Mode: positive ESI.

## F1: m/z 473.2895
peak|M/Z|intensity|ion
1|255.1734|6|C18H23O+
2|265.1579|14|C19H21O+
3|267.1742|10|C19H23O+
4|283.1688|100|C19H23O2+
5|301.1796|7|C19H25O3+
6|355.2278|7|C23H31O3+
7|437.2647|6|
8|455.2813|7|
9|473.2961|8|
Annotation: The ion is C28H41O6+. Observed at 9.0 min.

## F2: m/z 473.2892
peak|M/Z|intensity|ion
1|265.1582|44|C19H21O+
2|267.1742|7|C19H23O+
3|283.1687|100|C19H23O2+
4|355.2256|10|
5|381.2426|4|C25H33O3+ (C3H8O3 lost)
6|399.2521|12|C25H35O4+ (C3H6O2 lost)
7|455.2818|7|
8|473.2949|12|precursor
Annotation: The ion is C28H41O6+. Observed at 9.2 min.

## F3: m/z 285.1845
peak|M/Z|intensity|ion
1|83.0494|4|C5H7O+
2|85.0651|4|C5H9O+
3|133.1009|4|C10H13+
4|145.1011|11|C11H13+
5|155.0853|9|C12H11+
6|173.0957|7|C12H13O+
7|223.1491|5|
8|239.1792|37|C18H23+ (CH2O2 lost)
9|249.1636|29|C19H21+ (2 H2O lost)
10|267.1739|91|C19H23O+ (H2O lost)
11|285.1845|100|precursor
Annotation: The ion is C19H25O2+. Observed at 9.0 min.

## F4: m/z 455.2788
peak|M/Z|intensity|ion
1|85.0287|12|C4H5O2+
2|109.0649|8|C7H9O+
3|123.0801|10|C8H11O+
4|147.1164|15|C11H15+
5|171.0800|10|C12H11O+
6|265.1584|56|C19H21O+
7|267.1751|20|C19H23O+
8|281.1533|45|C19H21O2+
9|283.1686|89|C19H23O2+
10|285.1827|9|
11|401.2469|10|C28H33O2+ (3 H2O lost)
12|419.2581|29|C28H35O3+ (2 H2O lost)
13|437.2704|52|
14|455.2813|100|precursor
Annotation: The ion is C28H39O5+. Observed at 8.9 min.

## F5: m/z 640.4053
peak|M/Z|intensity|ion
1|127.0754|15|C7H11O2+
2|155.1063|12|C9H15O2+
3|157.1005|7|C12H13+
4|251.1797|16|C19H23+
5|253.1942|14|C19H25+
6|269.1909|8|C19H25O+
7|271.2051|19|C19H27O+
8|287.2002|14|C19H27O2+
9|289.2153|8|C19H29O2+
10|389.2827|11|
11|407.2936|52|
12|419.6984|6|
13|425.3040|57|
14|443.3153|100|C28H43O4+
Annotation: Ion C34H58NO10+, likely [M+NH4]+ of C34H54O10; structure open. Observed at 9.2 min.
Candidates for C34H54O10 [M+NH4]+, with the chance of each: CC(C1CC2(C)OC2(C)C(OC2OC(CO)C(O)C(O)C2O)O1)C1CCC2C3CC=C4CC(O)CC(O)C4(C)C3CCC12C: 10%; something else: 90%

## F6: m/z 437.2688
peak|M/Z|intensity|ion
1|121.0654|7|C8H9O+
2|133.1016|7|C10H13+
3|147.0797|12|C10H11O+
4|171.0801|31|C12H11O+
5|173.0962|7|C12H13O+
6|175.1123|9|C12H15O+
7|197.0968|10|C14H13O+
8|263.1440|7|C19H19O+
9|265.1583|65|C19H21O+
10|267.1732|16|
11|283.1689|15|C19H23O2+
12|401.2460|13|
13|419.2587|31|C28H35O3+ (H2O lost)
14|437.2697|100|precursor
Annotation: The ion is C28H37O4+. Observed at 9.3 min.

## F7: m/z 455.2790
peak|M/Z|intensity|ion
1|123.0804|5|C8H11O+
2|171.0803|30|C12H11O+
3|183.0803|18|C13H11O+
4|265.1583|100|C19H21O+
5|267.1742|7|C19H23O+
6|283.1690|28|C19H23O2+
7|337.2159|13|C23H29O2+
8|381.2416|11|C25H33O3+ (C3H6O2 lost)
9|419.2571|9|C28H35O3+ (2 H2O lost)
10|437.2695|13|C28H37O4+ (H2O lost)
11|455.2822|18|precursor
Annotation: The ion is C28H39O5+. Observed at 9.1 min.

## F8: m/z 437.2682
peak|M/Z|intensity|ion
1|133.1013|6|C10H13+
2|171.0804|7|C12H11O+
3|175.1116|12|C12H15O+
4|265.1582|34|C19H21O+
5|283.1685|13|C19H23O2+
6|291.1748|7|C21H23O+
7|309.1853|11|C21H25O2+
8|321.1840|10|C22H25O2+
9|361.2161|9|C25H29O2+ (C3H8O2 lost)
10|379.2271|8|C25H31O3+ (C3H6O lost)
11|401.2473|22|C28H33O2+ (2 H2O lost)
12|407.2589|7|C27H35O3+ (CH2O lost)
13|419.2576|45|C28H35O3+ (H2O lost)
14|437.2687|100|precursor
Annotation: The ion is C28H37O4+. Observed at 9.1 min.

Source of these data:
Species: Solanum capsicoides
Acquired on: Q Exactive Plus
Preparation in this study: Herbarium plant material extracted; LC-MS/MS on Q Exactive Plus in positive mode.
This injection: material: herbarium plant specimen; method: positive mode, Q Exactive Plus
Data set: RFA Herbarium Solanum samples 2018
